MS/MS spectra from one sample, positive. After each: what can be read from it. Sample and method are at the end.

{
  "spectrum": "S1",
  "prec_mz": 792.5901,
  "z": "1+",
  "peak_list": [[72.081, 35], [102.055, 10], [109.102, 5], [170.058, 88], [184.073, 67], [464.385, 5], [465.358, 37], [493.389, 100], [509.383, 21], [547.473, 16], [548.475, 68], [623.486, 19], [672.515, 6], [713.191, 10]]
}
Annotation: ether phosphatidylcholine; PC O-38:6; C46H82NO7P; [M+H]+. It comes off at 627 s.
Fragment ions: 72.081 = C4H10N+ | 102.055 = C4H8NO2+ | 109.102 = C8H13+ | 170.058 = C4H13NO4P+ | 184.073 = C5H15NO4P+ | 547.473 = C35H63O4+

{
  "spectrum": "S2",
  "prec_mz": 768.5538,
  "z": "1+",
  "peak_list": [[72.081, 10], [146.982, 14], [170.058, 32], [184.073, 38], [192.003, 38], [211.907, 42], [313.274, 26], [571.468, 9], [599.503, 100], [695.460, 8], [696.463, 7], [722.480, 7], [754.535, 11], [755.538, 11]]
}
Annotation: The ion is C43H79NO8P+. Likely class: Glycerophospholipids. It comes off at 785 s.
Fragment ions: 72.081 = C4H10N+ | 170.058 = C4H13NO4P+ | 184.073 = C5H15NO4P+ | 313.274 = C19H37O3+ | 599.503 = C39H67O4+

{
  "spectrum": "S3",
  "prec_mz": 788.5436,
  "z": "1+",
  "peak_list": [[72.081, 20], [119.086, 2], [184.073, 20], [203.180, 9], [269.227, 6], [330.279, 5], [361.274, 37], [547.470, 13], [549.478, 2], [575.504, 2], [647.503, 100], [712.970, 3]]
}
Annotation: Lipid PS 36:2 (C42H78NO10P, [M+H]+); chains and positions are not fixed. It comes off at 707 s.
Fragment ions: 72.081 = C4H10N+ | 184.073 = C5H15NO4P+ | 203.180 = C15H23+ | 269.227 = C20H29+ | 330.279 = C22H36NO+ | 361.274 = C23H37O3+ | 647.503 = C36H72O7P+

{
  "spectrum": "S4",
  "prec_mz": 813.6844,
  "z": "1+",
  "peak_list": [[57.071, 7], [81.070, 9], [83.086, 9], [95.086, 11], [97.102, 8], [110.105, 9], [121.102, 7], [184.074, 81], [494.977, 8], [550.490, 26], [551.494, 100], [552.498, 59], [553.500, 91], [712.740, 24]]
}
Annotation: sphingomyelin; SM 42:2;O2; C47H93N2O6P; [M+H]+. It comes off at 657 s.
Fragment ions: 57.071 = C4H9+ | 81.070 = C6H9+ | 83.086 = C6H11+ | 95.086 = C7H11+ | 97.102 = C7H13+ | 121.102 = C9H13+ | 184.074 = C5H15NO4P+

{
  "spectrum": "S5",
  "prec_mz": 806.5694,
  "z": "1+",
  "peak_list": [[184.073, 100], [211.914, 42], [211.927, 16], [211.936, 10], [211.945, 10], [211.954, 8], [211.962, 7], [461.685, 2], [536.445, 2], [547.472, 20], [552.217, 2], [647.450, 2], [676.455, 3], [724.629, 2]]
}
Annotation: Level 3: PC 38:6 | C46H80NO8P | [M+H]+. It comes off at 600 s.
Fragment ions: 184.073 = C5H15NO4P+ | 547.472 = C35H63O4+

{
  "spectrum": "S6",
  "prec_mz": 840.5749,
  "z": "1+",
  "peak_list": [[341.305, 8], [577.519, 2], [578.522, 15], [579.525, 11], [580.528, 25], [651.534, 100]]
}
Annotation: PG 40:6, C46H79O10P, [M+NH4]+; phosphatidylglycerol (or its isomer BMP) by its class-specific fragments. It comes off at 745 s.
Fragment ions: 341.305 = C21H41O3+

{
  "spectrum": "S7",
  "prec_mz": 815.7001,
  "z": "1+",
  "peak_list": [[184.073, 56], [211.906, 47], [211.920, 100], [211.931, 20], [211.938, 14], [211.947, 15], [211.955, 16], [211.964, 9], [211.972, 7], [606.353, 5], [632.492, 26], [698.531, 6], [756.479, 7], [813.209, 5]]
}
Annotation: Level 3: SM 42:1;O2 | C47H95N2O6P | [M+H]+. It comes off at 656 s.
Fragment ions: 184.073 = C5H15NO4P+

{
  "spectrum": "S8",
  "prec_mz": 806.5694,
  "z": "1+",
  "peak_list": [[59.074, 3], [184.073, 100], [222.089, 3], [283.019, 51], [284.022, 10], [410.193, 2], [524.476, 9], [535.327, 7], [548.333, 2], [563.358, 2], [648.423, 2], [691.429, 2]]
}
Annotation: phosphatidylcholine; PC 38:6; C46H80NO8P; [M+H]+. Sum composition; the individual chains are not resolved. It comes off at 649 s.
Fragment ions: 184.073 = C5H15NO4P+

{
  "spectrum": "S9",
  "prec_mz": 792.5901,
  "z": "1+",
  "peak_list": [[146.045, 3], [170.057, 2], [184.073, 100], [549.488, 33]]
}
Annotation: Level 3: PC O-38:6 | C46H82NO7P | [M+H]+. It comes off at 670 s.
Fragment ions: 184.073 = C5H15NO4P+ | 549.488 = C35H65O4+

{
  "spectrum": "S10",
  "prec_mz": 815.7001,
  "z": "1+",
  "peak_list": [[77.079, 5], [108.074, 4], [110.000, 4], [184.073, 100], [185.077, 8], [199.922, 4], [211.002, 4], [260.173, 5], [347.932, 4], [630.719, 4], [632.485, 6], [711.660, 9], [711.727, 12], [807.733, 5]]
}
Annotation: sphingomyelin; SM 42:1;O2; C47H95N2O6P; [M+H]+. It comes off at 566 s.
Fragment ions: 110.000 = CH5NO3P+ | 184.073 = C5H15NO4P+

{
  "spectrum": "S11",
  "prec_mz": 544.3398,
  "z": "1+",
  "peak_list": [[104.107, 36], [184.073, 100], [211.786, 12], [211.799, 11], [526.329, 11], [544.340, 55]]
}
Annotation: LPC 20:4, C28H50NO7P, [M+H]+; lysophosphatidylcholine by its class-specific fragments. It comes off at 175 s.
Fragment ions: 104.107 = C5H14NO+ | 184.073 = C5H15NO4P+ | 526.329 = C28H49NO6P+ (H2O lost) | 544.340 = C28H51NO7P+ precursor

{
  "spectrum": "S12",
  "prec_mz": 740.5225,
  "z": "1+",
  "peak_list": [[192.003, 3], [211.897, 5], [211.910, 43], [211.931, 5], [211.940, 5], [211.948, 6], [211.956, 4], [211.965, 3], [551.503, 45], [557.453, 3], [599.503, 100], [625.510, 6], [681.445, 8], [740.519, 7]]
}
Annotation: phosphatidylethanolamine; PE 36:4; C41H74NO8P; [M+H]+. Only the total of carbons and double bonds is known. It comes off at 752 s.
Fragment ions: 551.503 = C35H67O4+ | 599.503 = C39H67O4+ | 740.519 = C41H75NO8P+ precursor

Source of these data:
Organism: Saccharomyces cerevisiae
Mass spectrometer: Q Exactive
Material: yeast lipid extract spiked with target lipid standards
Method: LC-MS PRM, Q Exactive HF, C18 reverse phase
Project: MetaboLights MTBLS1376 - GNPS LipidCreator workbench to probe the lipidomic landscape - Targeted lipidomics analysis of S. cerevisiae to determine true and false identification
